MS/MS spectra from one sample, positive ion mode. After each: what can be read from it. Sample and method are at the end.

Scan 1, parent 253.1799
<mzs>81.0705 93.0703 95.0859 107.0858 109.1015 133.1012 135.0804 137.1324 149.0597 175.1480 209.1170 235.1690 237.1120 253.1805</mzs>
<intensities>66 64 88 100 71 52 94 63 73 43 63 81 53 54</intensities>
<label>"C6H9+" "C7H9+" "C7H11+" "C8H11+" "C8H13+" "" "" "C10H17+" "" "C13H19+" "C12H17O3+" "C15H23O2+" "" "precursor"</label>
Result: C15H25O3+; most likely C15H24O3 as [M+H]+. No structure assigned. Estimated probability 0.94. RT 236 s.

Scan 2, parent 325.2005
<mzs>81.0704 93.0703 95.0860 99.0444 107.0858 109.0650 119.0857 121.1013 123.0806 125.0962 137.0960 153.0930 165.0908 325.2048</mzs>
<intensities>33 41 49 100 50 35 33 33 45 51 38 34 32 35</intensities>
<label>"C6H9+" "C7H9+" "C7H11+" "C5H7O2+" "C8H11+" "C7H9O+" "C9H11+" "" "" "" "C9H13O+" "" "C10H13O2+" "precursor"</label>
Result: C18H29O5+; most likely C18H28O5 as [M+H]+. No structure assigned. Estimated probability 0.88. RT 237 s.
Possible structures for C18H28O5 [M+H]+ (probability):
  Hymeglusin, CC(=CC(=O)O)C=C(C)CC(C)CCCCC1OC(=O)C1CO 9%
  CC12CC3OCCCC3OC1CC1OC3CCCOC3CC1O2 5%
  not listed 86%

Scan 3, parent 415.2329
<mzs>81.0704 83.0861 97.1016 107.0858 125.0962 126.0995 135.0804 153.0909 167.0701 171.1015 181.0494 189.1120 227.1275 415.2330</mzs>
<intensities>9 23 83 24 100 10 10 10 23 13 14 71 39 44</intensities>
<label>"C6H9+" "C6H11+" "C7H13+" "C8H11+" "" "" "" "" "C9H11O3+" "C9H15O3+" "C9H9O4+" "C9H17O4+" "C12H19O4+" "precursor"</label>
Result: Ion formula C21H35O8+; adduct and structure open. Estimated probability 0.94. RT 237 s.

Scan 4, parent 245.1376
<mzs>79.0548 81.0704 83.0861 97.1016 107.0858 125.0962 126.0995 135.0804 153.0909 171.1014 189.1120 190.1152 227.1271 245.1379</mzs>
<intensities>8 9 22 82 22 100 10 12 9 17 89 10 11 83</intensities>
<label>"C6H7+" "C6H9+" "C6H11+" "C7H13+" "C8H11+" "" "" "" "" "C9H15O3+" "C9H17O4+" "" "" "precursor"</label>
Result: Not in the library, but it fragments like Diethyl 2-methyl-3-oxosuccinate (CCOC(=O)C(=O)C(C)C(=O)OCC) offset by +42.0470 = +C3H6. That gives C12H20O5 ([M+H]+). The link is tentative. RT 238 s.

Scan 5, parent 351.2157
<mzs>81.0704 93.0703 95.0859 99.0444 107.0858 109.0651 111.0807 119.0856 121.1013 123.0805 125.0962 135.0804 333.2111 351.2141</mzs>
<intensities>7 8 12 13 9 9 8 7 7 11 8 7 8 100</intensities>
<label>"C6H9+" "C7H9+" "C7H11+" "" "C8H11+" "C7H9O+" "C7H11O+" "C9H11+" "" "" "" "" "" "precursor"</label>
Result: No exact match. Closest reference: FA 18:3;O2 ([M+H-H2O]+ 293.2111), shifted by +58.0055 (+C2H2O2). That gives C20H31O5+. Treat the relationship as a lead only. RT 239 s.

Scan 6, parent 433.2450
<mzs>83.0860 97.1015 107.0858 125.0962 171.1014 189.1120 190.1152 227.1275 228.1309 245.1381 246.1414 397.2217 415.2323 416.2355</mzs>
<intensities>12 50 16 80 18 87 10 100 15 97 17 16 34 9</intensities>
<label>"C6H11+" "C7H13+" "C8H11+" "" "C9H15O3+" "C9H17O4+" "" "C12H19O4+" "" "C12H21O5+" "" "C21H33O7+" "C21H35O8+" ""</label>
Result: Tentative composition C21H37O9+. RT 239 s.

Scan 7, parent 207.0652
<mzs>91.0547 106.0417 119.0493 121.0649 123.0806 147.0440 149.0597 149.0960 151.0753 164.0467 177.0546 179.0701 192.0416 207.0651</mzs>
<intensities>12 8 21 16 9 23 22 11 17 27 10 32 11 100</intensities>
<label>"C7H7+" "C7H6O+•" "C8H7O+" "C8H9O+" "" "C9H7O2+" "C9H9O2+" "" "C9H11O2+" "C9H8O3+•" "C10H9O3+" "C10H11O3+" "C10H8O4+•" "precursor"</label>
Result: Ion formula C11H11O4+; adduct and structure open. Estimated probability 1.00. RT 240 s.

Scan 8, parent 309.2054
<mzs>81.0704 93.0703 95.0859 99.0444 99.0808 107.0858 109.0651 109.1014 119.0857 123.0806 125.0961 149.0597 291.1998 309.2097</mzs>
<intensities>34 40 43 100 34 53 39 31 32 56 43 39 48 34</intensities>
<label>"C6H9+" "C7H9+" "C7H11+" "C5H7O2+" "C6H11O+" "C8H11+" "C7H9O+" "C8H13+" "C9H11+" "" "" "C9H9O2+" "" "precursor"</label>
Result: Ion formula C18H29O4+; adduct and structure open. Estimated probability 1.00. RT 241 s.

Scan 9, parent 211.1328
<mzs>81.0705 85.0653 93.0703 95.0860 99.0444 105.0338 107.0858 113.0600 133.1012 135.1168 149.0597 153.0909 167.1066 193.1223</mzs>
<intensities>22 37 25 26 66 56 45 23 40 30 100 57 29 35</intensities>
<label>"C6H9+" "C5H9O+" "C7H9+" "C7H11+" "C5H7O2+" "C7H5O+" "C8H11+" "C6H9O2+" "" "C10H15+" "C9H9O2+" "" "C10H15O2+" "C12H17O2+"</label>
Result: Ion formula C12H19O3+; adduct and structure open. Estimated probability 1.00. RT 242 s.

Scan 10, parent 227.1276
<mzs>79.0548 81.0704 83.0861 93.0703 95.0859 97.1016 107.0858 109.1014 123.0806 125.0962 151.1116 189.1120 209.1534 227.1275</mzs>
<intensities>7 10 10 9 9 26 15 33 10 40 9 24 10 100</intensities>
<label>"C6H7+" "C6H9+" "C6H11+" "C7H9+" "C7H11+" "C7H13+" "C8H11+" "C8H13+" "" "" "C10H15O+" "C9H17O4+" "" "precursor"</label>
Result: Ion formula C12H19O4+; adduct and structure open. May be an in-source fragment. Estimated probability 0.99. RT 244 s.

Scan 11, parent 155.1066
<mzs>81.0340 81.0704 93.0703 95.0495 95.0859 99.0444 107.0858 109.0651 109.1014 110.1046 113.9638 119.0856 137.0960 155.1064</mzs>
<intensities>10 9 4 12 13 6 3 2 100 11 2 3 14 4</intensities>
<label>"C5H5O+" "C6H9+" "C7H9+" "C6H7O+" "C7H11+" "C5H7O2+" "" "" "C8H13+" "" "" "" "C9H13O+" "precursor"</label>
Result: Ion formula C9H15O2+; adduct and structure open. Estimated probability 1.00. RT 244 s.

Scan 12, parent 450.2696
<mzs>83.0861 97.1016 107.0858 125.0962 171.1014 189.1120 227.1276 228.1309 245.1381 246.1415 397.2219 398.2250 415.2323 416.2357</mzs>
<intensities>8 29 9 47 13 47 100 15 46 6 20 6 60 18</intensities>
<label>"C6H11+" "C7H13+" "C8H11+" "" "C9H15O3+" "C9H17O4+" "C12H19O4+" "" "C12H21O5+" "" "C21H33O7+" "" "C21H35O8+" ""</label>
Result: Tentative composition C21H40NO9+. RT 245 s.

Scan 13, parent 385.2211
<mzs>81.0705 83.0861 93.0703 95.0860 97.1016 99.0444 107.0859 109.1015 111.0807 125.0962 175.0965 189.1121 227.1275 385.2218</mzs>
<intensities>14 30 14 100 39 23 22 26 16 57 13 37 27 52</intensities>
<label>"C6H9+" "C6H11+" "C7H9+" "C7H11+" "C7H13+" "C5H7O2+" "C8H11+" "C8H13+" "C7H11O+" "" "C8H15O4+" "C9H17O4+" "C12H19O4+" "precursor"</label>
Result: Ion formula C20H33O7+; adduct and structure open. Another ion of the same compound would help confirm this. Estimated probability 0.91. RT 246 s.

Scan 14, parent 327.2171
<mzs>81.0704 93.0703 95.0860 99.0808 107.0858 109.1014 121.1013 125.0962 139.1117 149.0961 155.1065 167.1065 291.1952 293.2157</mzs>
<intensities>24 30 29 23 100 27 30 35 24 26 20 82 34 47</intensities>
<label>"C6H9+" "C7H9+" "C7H11+" "C6H11O+" "C8H11+" "C8H13+" "" "" "C9H15O+" "" "C9H15O2+" "C10H15O2+" "C18H27O3+" ""</label>
Result: C18H31O5+; most likely C18H30O5 as [M+H]+. No structure assigned. Estimated probability 0.94. RT 247 s.

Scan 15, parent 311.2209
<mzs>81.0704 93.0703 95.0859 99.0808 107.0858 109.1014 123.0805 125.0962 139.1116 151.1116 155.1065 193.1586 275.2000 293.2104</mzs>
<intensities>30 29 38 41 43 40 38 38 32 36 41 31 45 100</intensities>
<label>"C6H9+" "C7H9+" "C7H11+" "C6H11O+" "C8H11+" "C8H13+" "" "" "C9H15O+" "C10H15O+" "C9H15O2+" "C13H21O+" "C18H27O2+" "C18H29O3+"</label>
Result: Ion formula C18H31O4+; adduct and structure open. Estimated probability 0.99. RT 247 s.

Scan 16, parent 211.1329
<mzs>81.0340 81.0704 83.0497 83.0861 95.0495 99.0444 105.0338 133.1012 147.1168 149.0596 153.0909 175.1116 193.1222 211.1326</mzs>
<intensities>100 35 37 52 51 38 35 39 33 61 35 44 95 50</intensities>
<label>"C5H5O+" "C6H9+" "C5H7O+" "C6H11+" "C6H7O+" "C5H7O2+" "C7H5O+" "" "C11H15+" "C9H9O2+" "" "C12H15O+" "C12H17O2+" "precursor"</label>
Result: Ion formula C12H19O3+; adduct and structure open. Estimated probability 1.00. RT 248 s.

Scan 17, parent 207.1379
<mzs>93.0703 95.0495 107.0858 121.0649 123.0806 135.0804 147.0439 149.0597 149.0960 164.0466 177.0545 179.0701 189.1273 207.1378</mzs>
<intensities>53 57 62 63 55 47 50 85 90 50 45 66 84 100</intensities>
<label>"C7H9+" "C6H7O+" "C8H11+" "C8H9O+" "" "" "" "C9H9O2+" "" "" "" "" "C13H17O+" "precursor"</label>
Result: Ion formula C13H19O2+; adduct and structure open. Estimated probability 0.99. RT 249 s.

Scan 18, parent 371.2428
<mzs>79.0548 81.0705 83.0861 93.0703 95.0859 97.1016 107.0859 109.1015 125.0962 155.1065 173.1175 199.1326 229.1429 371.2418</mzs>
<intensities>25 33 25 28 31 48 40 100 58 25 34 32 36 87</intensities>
<label>"C6H7+" "C6H9+" "C6H11+" "C7H9+" "C7H11+" "C7H13+" "C8H11+" "C8H13+" "" "C9H15O2+" "C9H17O3+" "C11H19O3+" "C12H21O4+" "precursor"</label>
Result: C20H35O6+ fits the precursor and fragments; [M+H]+ of C20H34O6. Structure not assigned. RT 252 s.

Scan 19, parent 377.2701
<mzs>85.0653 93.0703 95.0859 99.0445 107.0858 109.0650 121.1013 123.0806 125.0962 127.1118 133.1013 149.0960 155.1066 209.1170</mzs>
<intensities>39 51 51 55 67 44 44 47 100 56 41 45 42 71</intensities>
<label>"C5H9O+" "C7H9+" "C7H11+" "C5H7O2+" "C8H11+" "C7H9O+" "" "" "" "C8H15O+" "" "" "C9H15O2+" "C12H17O3+"</label>
Result: The ion is best explained as C23H37O4+. RT 253 s.

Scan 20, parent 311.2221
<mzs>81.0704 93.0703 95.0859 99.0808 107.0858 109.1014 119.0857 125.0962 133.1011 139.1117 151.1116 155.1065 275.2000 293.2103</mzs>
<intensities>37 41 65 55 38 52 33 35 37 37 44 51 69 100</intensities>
<label>"C6H9+" "C7H9+" "C7H11+" "C6H11O+" "C8H11+" "C8H13+" "C9H11+" "" "" "C9H15O+" "C10H15O+" "C9H15O2+" "C18H27O2+" "C18H29O3+"</label>
Result: Ion formula C18H31O4+; adduct and structure open. Estimated probability 1.00. RT 254 s.

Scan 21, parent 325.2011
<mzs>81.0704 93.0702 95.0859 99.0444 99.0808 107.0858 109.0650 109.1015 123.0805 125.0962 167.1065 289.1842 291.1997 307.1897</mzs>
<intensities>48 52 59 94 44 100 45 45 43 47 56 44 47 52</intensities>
<label>"C6H9+" "C7H9+" "C7H11+" "C5H7O2+" "C6H11O+" "C8H11+" "C7H9O+" "C8H13+" "" "" "C10H15O2+" "" "" "C18H27O4+"</label>
Result: C18H29O5+; most likely C18H28O5 as [M+H]+. No structure assigned. Estimated probability 0.87. RT 256 s.
Possible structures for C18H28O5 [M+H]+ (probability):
  Hymeglusin, CC(=CC(=O)O)C=C(C)CC(C)CCCCC1OC(=O)C1CO 9%
  CC12CC3OCCCC3OC1CC1OC3CCCOC3CC1O2 5%
  not listed 86%

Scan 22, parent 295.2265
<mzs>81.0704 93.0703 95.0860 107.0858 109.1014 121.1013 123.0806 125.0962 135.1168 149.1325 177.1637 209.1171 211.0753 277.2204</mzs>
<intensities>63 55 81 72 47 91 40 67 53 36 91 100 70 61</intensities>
<label>"C6H9+" "C7H9+" "C7H11+" "C8H11+" "C8H13+" "" "" "" "C10H15+" "C11H17+" "C13H21+" "C12H17O3+" "" ""</label>
Result: C18H31O3+; most likely C18H30O3 as [M+H]+. No structure assigned. Estimated probability 0.96. RT 262 s.

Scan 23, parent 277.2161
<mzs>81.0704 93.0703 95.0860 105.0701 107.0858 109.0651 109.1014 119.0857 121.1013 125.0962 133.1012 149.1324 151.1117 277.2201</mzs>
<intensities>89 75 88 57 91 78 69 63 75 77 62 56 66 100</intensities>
<label>"C6H9+" "C7H9+" "C7H11+" "C8H9+" "C8H11+" "C7H9O+" "C8H13+" "C9H11+" "" "" "" "C11H17+" "C10H15O+" ""</label>
Result: Ion formula C18H29O2+; adduct and structure open. Estimated probability 1.00. RT 266 s.

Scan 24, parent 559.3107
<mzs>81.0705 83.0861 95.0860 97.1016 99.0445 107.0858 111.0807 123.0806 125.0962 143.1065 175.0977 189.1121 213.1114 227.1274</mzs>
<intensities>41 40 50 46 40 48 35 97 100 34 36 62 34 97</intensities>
<label>"C6H9+" "C6H11+" "C7H11+" "C7H13+" "C5H7O2+" "C8H11+" "C7H11O+" "" "" "C8H15O2+" "" "C9H17O4+" "C11H17O4+" "C12H19O4+"</label>
Result: Best formula C28H46O11 as [M+H]+; not identified further. RT 271 s.

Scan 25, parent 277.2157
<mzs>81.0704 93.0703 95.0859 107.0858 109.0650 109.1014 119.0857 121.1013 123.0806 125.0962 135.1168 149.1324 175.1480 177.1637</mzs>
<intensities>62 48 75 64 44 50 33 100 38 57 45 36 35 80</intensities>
<label>"C6H9+" "C7H9+" "C7H11+" "C8H11+" "C7H9O+" "C8H13+" "C9H11+" "" "" "" "C10H15+" "C11H17+" "C13H19+" "C13H21+"</label>
Result: Ion formula C18H29O2+; adduct and structure open. Estimated probability 1.00. RT 272 s.

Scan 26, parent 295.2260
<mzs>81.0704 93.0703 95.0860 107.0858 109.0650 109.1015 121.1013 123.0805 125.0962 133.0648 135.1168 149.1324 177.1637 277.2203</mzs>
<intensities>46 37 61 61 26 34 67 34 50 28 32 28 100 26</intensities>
<label>"C6H9+" "C7H9+" "C7H11+" "C8H11+" "C7H9O+" "C8H13+" "" "" "" "C9H9O+" "C10H15+" "C11H17+" "C13H21+" ""</label>
Result: C18H31O3+; most likely C18H30O3 as [M+H]+. No structure assigned. Estimated probability 0.94. RT 274 s.

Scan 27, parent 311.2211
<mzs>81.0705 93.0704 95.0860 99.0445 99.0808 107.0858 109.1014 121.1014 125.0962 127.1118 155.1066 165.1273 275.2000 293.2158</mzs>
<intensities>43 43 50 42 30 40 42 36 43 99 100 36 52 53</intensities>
<label>"C6H9+" "C7H9+" "C7H11+" "C5H7O2+" "C6H11O+" "C8H11+" "C8H13+" "" "" "C8H15O+" "C9H15O2+" "C11H17O+" "C18H27O2+" ""</label>
Result: Ion formula C18H31O4+; adduct and structure open. Estimated probability 1.00. RT 276 s.

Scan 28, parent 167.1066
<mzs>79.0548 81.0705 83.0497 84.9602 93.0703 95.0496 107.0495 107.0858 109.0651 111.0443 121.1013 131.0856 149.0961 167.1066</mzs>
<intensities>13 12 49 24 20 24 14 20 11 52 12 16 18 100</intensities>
<label>"C6H7+" "C6H9+" "C5H7O+" "" "C7H9+" "C6H7O+" "C7H7O+" "C8H11+" "C7H9O+" "C6H7O2+" "" "C10H11+" "" "precursor"</label>
Result: Ion formula C10H15O2+; adduct and structure open. Estimated probability 1.00. RT 281 s.

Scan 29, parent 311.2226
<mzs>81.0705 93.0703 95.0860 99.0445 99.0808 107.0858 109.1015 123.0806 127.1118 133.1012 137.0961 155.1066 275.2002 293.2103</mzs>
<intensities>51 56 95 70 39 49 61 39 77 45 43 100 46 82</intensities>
<label>"C6H9+" "C7H9+" "C7H11+" "C5H7O2+" "C6H11O+" "C8H11+" "C8H13+" "" "C8H15O+" "" "C9H13O+" "C9H15O2+" "C18H27O2+" "C18H29O3+"</label>
Result: Ion formula C18H31O4+; adduct and structure open. Estimated probability 1.00. RT 282 s.

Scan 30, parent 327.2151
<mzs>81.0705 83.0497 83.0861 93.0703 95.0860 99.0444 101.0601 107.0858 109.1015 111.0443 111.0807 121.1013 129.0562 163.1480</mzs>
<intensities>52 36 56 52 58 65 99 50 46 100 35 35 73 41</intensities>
<label>"C6H9+" "C5H7O+" "C6H11+" "C7H9+" "C7H11+" "C5H7O2+" "C5H9O2+" "C8H11+" "C8H13+" "C6H7O2+" "C7H11O+" "" "" "C12H19+"</label>
Result: Ion formula C18H31O5+; adduct and structure open. Another ion of the same compound would help confirm this. Estimated probability 0.91. RT 292 s.

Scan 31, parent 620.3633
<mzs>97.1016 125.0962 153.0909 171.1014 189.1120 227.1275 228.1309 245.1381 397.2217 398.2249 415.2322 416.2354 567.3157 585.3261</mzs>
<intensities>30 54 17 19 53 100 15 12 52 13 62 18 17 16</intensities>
<label>"C7H13+" "" "" "C9H15O3+" "C9H17O4+" "C12H19O4+" "" "C12H21O5+" "C21H33O7+" "" "C21H35O8+" "" "C30H47O10+" "C30H49O11+"</label>
Result: Tentative composition C30H54NO12+. RT 294 s.

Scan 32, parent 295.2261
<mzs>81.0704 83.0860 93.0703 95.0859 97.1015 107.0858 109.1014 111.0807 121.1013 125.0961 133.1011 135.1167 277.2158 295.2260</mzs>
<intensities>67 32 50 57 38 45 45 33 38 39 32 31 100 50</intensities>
<label>"C6H9+" "C6H11+" "C7H9+" "C7H11+" "C7H13+" "C8H11+" "C8H13+" "C7H11O+" "" "" "" "C10H15+" "C18H29O2+" "precursor"</label>
Result: Ion formula C18H31O3+; adduct and structure open. Estimated probability 1.00. RT 296 s.

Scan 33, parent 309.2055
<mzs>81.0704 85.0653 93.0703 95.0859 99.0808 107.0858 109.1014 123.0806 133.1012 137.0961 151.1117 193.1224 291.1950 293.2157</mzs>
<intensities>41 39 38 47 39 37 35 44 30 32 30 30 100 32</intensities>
<label>"C6H9+" "C5H9O+" "C7H9+" "C7H11+" "C6H11O+" "C8H11+" "C8H13+" "" "" "C9H13O+" "C10H15O+" "C12H17O2+" "C18H27O3+" ""</label>
Result: Ion formula C18H29O4+; adduct and structure open. Estimated probability 1.00. RT 297 s.

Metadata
Source given for the study: drinking fountain
Acquired on: Q Exactive
Preparation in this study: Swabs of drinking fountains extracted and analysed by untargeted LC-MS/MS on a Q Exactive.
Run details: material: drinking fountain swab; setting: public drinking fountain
Project: Wide MS Course Human Habitat Group 5
